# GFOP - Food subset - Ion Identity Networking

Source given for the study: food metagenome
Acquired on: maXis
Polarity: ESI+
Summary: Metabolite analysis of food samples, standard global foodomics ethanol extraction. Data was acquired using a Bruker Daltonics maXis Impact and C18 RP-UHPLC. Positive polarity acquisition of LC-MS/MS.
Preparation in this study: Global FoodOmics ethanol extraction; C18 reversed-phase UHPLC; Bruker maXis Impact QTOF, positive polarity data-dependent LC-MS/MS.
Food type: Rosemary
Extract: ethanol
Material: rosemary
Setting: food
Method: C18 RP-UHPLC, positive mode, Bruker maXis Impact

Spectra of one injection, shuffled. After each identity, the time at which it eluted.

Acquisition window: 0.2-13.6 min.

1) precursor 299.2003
203.1067  100.0 <C13H15O2+>
215.1059  50.0 <C14H15O2+>
201.0915  25.9 <C13H13O2+>
191.1058  20.2 <C12H15O2+>
183.0799  17.6 <C13H11O+>
243.1380  16.4 <C16H19O2+>
217.1209  14.2
239.1429  13.7 <C17H19O+>
204.1120  13.5
197.0965  13.4 <C14H13O+>
187.0751  12.9 <C12H11O2+>
299.1996  12.5 <C20H27O2+ (precursor)>
173.0595  12.0 <C11H9O2+>
229.1215  11.8 <C15H17O2+>
Annotation: Ion formula C20H27O2+; adduct and structure open. (p = 0.99). Observed at 7.1 min.

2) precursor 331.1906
215.1069  100.0 <C14H15O2+>
285.1850  75.0 <C19H25O2+>
267.1750  41.0 <C19H23O+>
225.1284  35.8
191.1068  28.4 <C12H15O2+>
243.1379  27.3 <C16H19O2+>
229.1243  18.6
173.0591  17.5 <C11H9O2+>
216.1102  16.1
197.0960  16.0 <C14H13O+>
149.0596  14.3 <C9H9O2+>
203.1068  12.0 <C13H15O2+>
205.1210  11.6
286.1914  11.2
Annotation: C20H26O4, seen as [M+H]+. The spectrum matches carnosol, CC(C)c1cc2c(c(O)c1O)C13CCCC(C)(C)C1CC2OC3=O (MSI level 2). Belongs to Lipids and lipid-like molecules > Prenol lipids. Observed at 7.6 min.

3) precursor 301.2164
191.1068  100.0 <C12H15O2+>
205.1224  43.1 <C13H17O2+>
149.0594  32.9 <C9H9O2+>
231.1376  22.0 <C15H19O2+>
219.1383  19.9 <C14H19O2+>
217.1222  18.7 <C14H17O2+>
163.0750  15.5 <C10H11O2+>
131.0491  13.4 <C9H7O+>
177.0910  12.3 <C11H13O2+>
192.1105  11.0
203.1066  7.3 <C13H15O2+>
97.1011  6.0 <C7H13+>
145.0648  6.0 <C10H9O+>
189.0915  5.9 <C12H13O2+>
Annotation: Ion formula C20H29O2+; adduct and structure open. Likely class: Prenol lipids. (p = 1.00). Observed at 7.5 min.

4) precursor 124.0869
124.0866  100.0 <C6H10N3+ (precursor)>
107.0611  18.2 <C6H7N2+>
83.0600  13.9 <C4H7N2+>
122.0956  9.9
108.0675  5.8
121.9660  4.3
64.9276  3.8
Annotation: Ion formula C6H10N3+; adduct and structure open. (p = 0.94). Observed at 13.2 min.

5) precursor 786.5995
645.5822  100.0 <C42H77O4+>
184.0734  94.8 <C5H15NO4P+>
646.5862  45.1
647.5901  12.6
185.0758  8.6
263.2369  7.8 <C18H31O+>
306.2791  7.1 <C20H36NO+>
337.2747  4.6 <C21H37O3+>
123.1176  3.9
125.0006  2.8
383.3530  2.3
309.3141  2.0
109.1016  2.0
Annotation: Ion formula C44H85NO8P+; adduct and structure open. Likely class: Glycerophospholipids. (p = 1.00). Observed at 10.1 min.

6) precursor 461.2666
335.2579  100.0 <C21H35O3+>
336.2614  28.3
127.0149  11.6 <C2H8O4P+>
121.1012  11.1 <C9H13+>
95.0854  10.9 <C7H11+>
201.0520  9.2 <C5H14O6P+>
109.1010  9.1 <C8H13+>
98.9826  9.1
155.0093  8.8
81.0709  7.6
107.0859  7.3 <C8H11+>
261.2218  6.3 <C18H29O+>
287.0506  5.5
135.1171  5.2 <C10H15+>
Annotation: C23H42O7P+; most likely C23H41O7P as [M+H]+. No structure assigned. Likely class: Glycerophospholipids. (p = 0.99). Observed at 7.1 min.
Structure candidates for C23H41O7P [M+H]+, most likely first: CCC=CCC=CCC=CCCCCCCCC(=O)OCC(O)COP(=O)(O)OCC 0.44; CCC=CCC=CCC=CCCCCCCCC(=O)OC(CO)COP(=O)(O)OCC (in silico) 0.04; something else 0.52

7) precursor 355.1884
355.1888  100.0 <C20H28NaO4+ (precursor)>
309.1830  42.9 <C19H26NaO2+>
310.1852  7.1
327.1942  6.6 <C19H28NaO3+>
217.1222  5.7 <C14H17O2+>
247.1577  4.2
273.0795  4.0
311.1952  3.9
246.1565  3.7
175.0809  3.5
353.1728  3.5
Annotation: C20H28NaO4+; most likely C20H28O4 as [M+Na]+. No structure assigned. (p = 0.94). Observed at 7.2 min.

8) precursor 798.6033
657.5822  100.0 <C43H77O4+>
658.5837  53.5
659.5936  14.5
194.9997  6.7
335.2616  4.6
304.2633  4.0
261.2195  3.6
660.6013  3.6
397.3624  3.1
603.5168  2.8
Annotation: Lipid: PE 40:3 (C45H84NO8P, [M+H]+). Observed at 9.0 min.

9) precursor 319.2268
165.0907  100.0 <C10H13O2+>
191.1070  59.8 <C12H15O2+>
217.1222  29.1 <C14H17O2+>
149.0597  22.6 <C9H9O2+>
205.1227  20.7 <C13H17O2+>
163.0754  13.7 <C10H11O2+>
166.0953  9.7
203.1059  9.6 <C13H15O2+>
177.0918  8.7 <C11H13O2+>
219.1388  7.2 <C14H19O2+>
192.1108  6.7
259.1669  6.3
189.0910  6.0 <C12H13O2+>
301.2205  5.6
Annotation: C20H31O3+; most likely C20H30O3 as [M+H]+. No structure assigned. Likely class: Prenol lipids. (p = 0.73). Observed at 7.8 min.

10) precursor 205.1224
148.0513  100.0 <C9H8O2+•>
145.0645  37.7 <C10H9O+>
103.0534  34.2 <C8H7+>
163.0764  28.5
117.0694  27.0 <C9H9+>
130.0417  25.4 <C9H6O+•>
131.0488  23.1 <C9H7O+>
205.1227  17.4 <C13H17O2+ (precursor)>
115.0546  15.2 <C9H7+>
102.0463  11.4 <C8H6+•>
147.0447  11.2 <C9H7O2+>
129.0706  10.8 <C10H9+>
162.0673  10.2 <C10H10O2+•>
175.0761  8.3 <C11H11O2+>
Annotation: Ion formula C13H17O2+; adduct and structure open. (p = 0.99). Observed at 7.5 min.

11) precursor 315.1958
191.1068  100.0 <C12H15O2+>
215.1069  96.3 <C14H15O2+>
149.0599  91.0 <C9H9O2+>
217.1236  57.9
297.1862  40.2
231.1009  39.6 <C14H15O3+>
203.1049  28.5
205.1222  27.2 <C13H17O2+>
197.0966  26.1 <C14H13O+>
223.1116  24.0
95.0871  19.8
185.0979  18.8
165.0906  17.2 <C10H13O2+>
237.1286  16.6
Annotation: Ion formula C20H27O3+; adduct and structure open. (p = 1.00). Observed at 7.1 min.

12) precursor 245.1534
175.0757  100.0 <C11H11O2+>
149.0586  45.6
129.0686  30.6
157.0651  30.3 <C11H9O+>
155.0559  28.0
189.0916  23.0 <C12H13O2+>
161.0598  21.4 <C10H9O2+>
163.0748  21.3 <C10H11O2+>
131.0483  21.1 <C9H7O+>
164.0598  19.7
123.0436  15.0 <C7H7O2+>
147.0426  13.2
145.0650  12.5 <C10H9O+>
171.0796  12.3 <C12H11O+>
Annotation: Ion formula C16H21O2+; adduct and structure open. Possibly formed in the source. (p = 0.93). Observed at 7.2 min.
